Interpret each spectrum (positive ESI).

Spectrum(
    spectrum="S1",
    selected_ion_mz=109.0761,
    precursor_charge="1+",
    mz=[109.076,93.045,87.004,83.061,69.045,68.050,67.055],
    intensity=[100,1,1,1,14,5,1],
    annotation=["C6H9N2+ (precursor)","C5H5N2+ loss of CH4","","","C3H5N2+ loss of C3H4","C4H6N+ loss of C2H3N","C5H7+ loss of CH2N2"]
)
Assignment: Ion formula C6H9N2+; adduct and structure open. RT 344 s.

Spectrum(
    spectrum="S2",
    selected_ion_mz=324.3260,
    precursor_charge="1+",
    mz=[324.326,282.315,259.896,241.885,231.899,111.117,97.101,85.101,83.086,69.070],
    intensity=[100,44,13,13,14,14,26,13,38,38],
    annotation=["C21H42NO+ (precursor)","C19H40N+ loss of C2H2O","","","","C8H15+","C7H13+","C6H13+","C6H11+","C5H9+"]
)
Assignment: Ion formula C21H42NO+; adduct and structure open. RT 835 s.

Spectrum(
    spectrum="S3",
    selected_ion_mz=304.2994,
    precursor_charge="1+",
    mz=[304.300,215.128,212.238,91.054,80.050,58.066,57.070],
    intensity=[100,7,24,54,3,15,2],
    annotation=["C21H38N+ (precursor)","","C14H30N+ loss of C7H8","C7H7+","C5H6N+","C3H8N+",""]
)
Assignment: Benzododecinium, CCCCCCCCCCCC[N+](C)(C)Cc1ccccc1 or a close isomer (C21H38N, [M]+). Likely class: Benzene and substituted derivatives. RT 638 s.
Possible structures for C21H38N [M]+ (probability): 0.48 Benzododecinium, CCCCCCCCCCCC[N+](C)(C)Cc1ccccc1 | 0.52 other

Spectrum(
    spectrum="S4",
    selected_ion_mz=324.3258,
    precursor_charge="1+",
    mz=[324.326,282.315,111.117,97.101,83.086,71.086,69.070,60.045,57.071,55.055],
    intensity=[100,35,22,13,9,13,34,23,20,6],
    annotation=["C21H42NO+ (precursor)","C19H40N+ loss of C2H2O","C8H15+","C7H13+","C6H11+","C5H11+","C5H9+","C2H6NO+","C4H9+","C4H7+"]
)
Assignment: Ion formula C21H42NO+; adduct and structure open. RT 353 s.

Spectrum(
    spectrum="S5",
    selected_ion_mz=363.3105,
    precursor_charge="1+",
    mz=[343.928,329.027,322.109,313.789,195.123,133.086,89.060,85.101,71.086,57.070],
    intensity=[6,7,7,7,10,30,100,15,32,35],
    annotation=["","","","","C8H19O5+ loss of C12H24","","","C6H13+","C5H11+","C4H9+"]
)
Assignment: [M+H]+ of C20H42O5. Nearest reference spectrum 3,6,9,12-Tetraoxatetracosan-1-ol, CCCCCCCCCCCCOCCOCCOCCOCCO; the fit is partial, so an isomer is as likely. Chain isomers are possible. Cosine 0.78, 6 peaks. RT 162 s.

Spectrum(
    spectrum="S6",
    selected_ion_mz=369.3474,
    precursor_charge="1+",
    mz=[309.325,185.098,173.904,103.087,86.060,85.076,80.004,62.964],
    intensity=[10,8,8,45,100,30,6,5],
    annotation=["C20H41N2+ loss of C2H4O2","","","C4H11N2O+","C4H8NO+","C4H9N2+","",""]
)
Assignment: Ion C22H45N2O2+, likely [M+H]+ of C22H44N2O2; structure open. RT 173 s.
Possible structures for C22H44N2O2 [M+H]+ (probability): 0.17 CCCCCCCCCCCCCCCCCC(=O)NCCNC(C)=O (in silico) | 0.83 other

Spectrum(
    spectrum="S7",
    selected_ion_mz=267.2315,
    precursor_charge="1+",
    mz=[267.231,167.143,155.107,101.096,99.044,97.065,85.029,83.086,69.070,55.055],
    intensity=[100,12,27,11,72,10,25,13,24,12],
    annotation=["C17H31O2+ (precursor)","C11H19O+ loss of C6H12O","C9H15O2+ loss of C8H16","C6H13O+ loss of C11H18O","C5H7O2+ loss of C12H24","C6H9O+ loss of C11H22O","C4H5O2+ loss of C13H26","C6H11+ loss of C11H20O2","C5H9+ loss of C12H22O2","C4H7+"]
)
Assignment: Ion formula C17H31O2+; adduct and structure open. RT 164 s.

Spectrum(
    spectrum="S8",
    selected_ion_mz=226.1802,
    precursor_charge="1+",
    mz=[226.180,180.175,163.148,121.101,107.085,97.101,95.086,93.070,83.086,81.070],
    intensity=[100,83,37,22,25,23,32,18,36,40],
    annotation=["C13H24NO2+ (precursor)","C12H22N+ loss of CH2O2","C12H19+ loss of CH5NO2","C9H13+ loss of C4H11NO2","C8H11+ loss of C5H13NO2","C7H13+ loss of C6H11NO2","C7H11+ loss of C6H13NO2","C7H9+ loss of C6H15NO2","C6H11+ loss of C7H13NO2","C6H9+ loss of C7H15NO2"]
)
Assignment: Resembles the [M+H-H2O]+ spectrum of FA 13:1;O2 (m/z 227.1642); the precursor differs by +HN -O. 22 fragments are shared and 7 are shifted. Ion formula C13H24NO2+. Reads as O replaced by NH (such as acid to amide). The formula is firmer than the structure. RT 638 s.

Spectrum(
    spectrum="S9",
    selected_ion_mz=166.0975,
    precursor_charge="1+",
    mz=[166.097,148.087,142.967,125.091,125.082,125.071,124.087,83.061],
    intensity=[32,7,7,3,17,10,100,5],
    annotation=["C8H12N3O+ (precursor)","C8H10N3+ loss of H2O","","","","C6H9N2O+ loss of C2H3N","C6H10N3+ loss of C2H2O","C4H7N2+ loss of C4H5NO"]
)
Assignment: Ion formula C8H12N3O+; adduct and structure open. RT 828 s.

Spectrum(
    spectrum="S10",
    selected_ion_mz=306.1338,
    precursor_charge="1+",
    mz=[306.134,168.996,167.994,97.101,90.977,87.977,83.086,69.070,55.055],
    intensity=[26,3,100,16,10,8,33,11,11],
    annotation=["C17H24NS2+ (precursor)","","C7H6NS2+ loss of C10H18","C7H13+","","","C6H11+","C5H9+","C4H7+"]
)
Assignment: Tentative composition C17H24NS2+. RT 348 s.

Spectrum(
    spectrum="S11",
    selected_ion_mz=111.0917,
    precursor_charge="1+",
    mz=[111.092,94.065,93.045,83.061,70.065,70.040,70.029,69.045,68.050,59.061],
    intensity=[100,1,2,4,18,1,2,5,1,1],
    annotation=["C6H11N2+ (precursor)","","","C4H7N2+ loss of C2H4","C4H8N+ loss of C2H3N","","","C3H5N2+ loss of C3H6","","C2H7N2+ loss of C4H4"]
)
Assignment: Ion formula C6H11N2+; adduct and structure open. RT 827 s.

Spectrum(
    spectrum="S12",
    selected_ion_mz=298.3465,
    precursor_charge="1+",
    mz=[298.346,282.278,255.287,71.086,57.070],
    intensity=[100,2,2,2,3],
    annotation=["C20H44N+ (precursor)","","","C5H11+","C4H9+"]
)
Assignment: Ion formula C20H44N+; adduct and structure open. RT 354 s.

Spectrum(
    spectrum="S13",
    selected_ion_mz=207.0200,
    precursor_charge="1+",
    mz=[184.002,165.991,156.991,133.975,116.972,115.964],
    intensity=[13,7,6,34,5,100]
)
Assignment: No annotation. RT 195 s.

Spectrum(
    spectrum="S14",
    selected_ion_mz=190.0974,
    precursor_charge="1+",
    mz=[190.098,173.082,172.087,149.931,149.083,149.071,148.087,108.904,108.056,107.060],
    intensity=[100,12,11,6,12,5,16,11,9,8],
    annotation=["C10H12N3O+ (precursor)","","C10H10N3+ loss of H2O","","C9H11NO+•","C8H9N2O+ loss of C2H3N","C8H10N3+ loss of C2H2O","","C5H6N3+ loss of C5H6O","C6H7N2+ loss of C4H5NO"]
)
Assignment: Ion formula C10H12N3O+; adduct and structure open. RT 829 s.

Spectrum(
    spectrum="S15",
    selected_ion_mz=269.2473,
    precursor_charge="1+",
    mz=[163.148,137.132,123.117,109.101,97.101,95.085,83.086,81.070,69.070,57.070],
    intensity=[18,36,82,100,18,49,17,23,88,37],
    annotation=["","C10H17+ loss of C7H16O2","C9H15+ loss of C8H18O2","C8H13+ loss of C9H20O2","C7H13+ loss of C10H20O2","C7H11+ loss of C10H22O2","C6H11+ loss of C11H22O2","C6H9+ loss of C11H24O2","C5H9+","C4H9+"]
)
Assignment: Ion C17H33O2+, likely [M+H]+ of C17H32O2; structure open. RT 636 s.
Possible structures for C17H32O2 [M+H]+ (probability): 0.16 CC(O)CC1C(C)(O)CCC2C(C)(C)CCCC21C | 0.84 other

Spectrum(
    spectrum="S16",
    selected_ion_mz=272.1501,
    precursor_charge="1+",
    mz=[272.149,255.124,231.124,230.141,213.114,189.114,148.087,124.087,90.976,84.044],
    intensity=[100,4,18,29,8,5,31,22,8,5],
    annotation=["C14H18N5O+ (precursor)","C14H15N4O+ loss of NH3","C12H15N4O+ loss of C2H3N","","C12H13N4+ loss of C2H5NO","C10H13N4+ loss of C4H5NO","C8H10N3+ loss of C6H8N2O","C6H10N3+ loss of C8H8N2O","","C4H6NO+ loss of C10H12N4"]
)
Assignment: Best formula C14H17N5O as [M+H]+; not identified further. RT 352 s.

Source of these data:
MS platform: Q Exactive
Run details: run type: blank
Data set: Fecal characterization test dataset
Keywords: feces
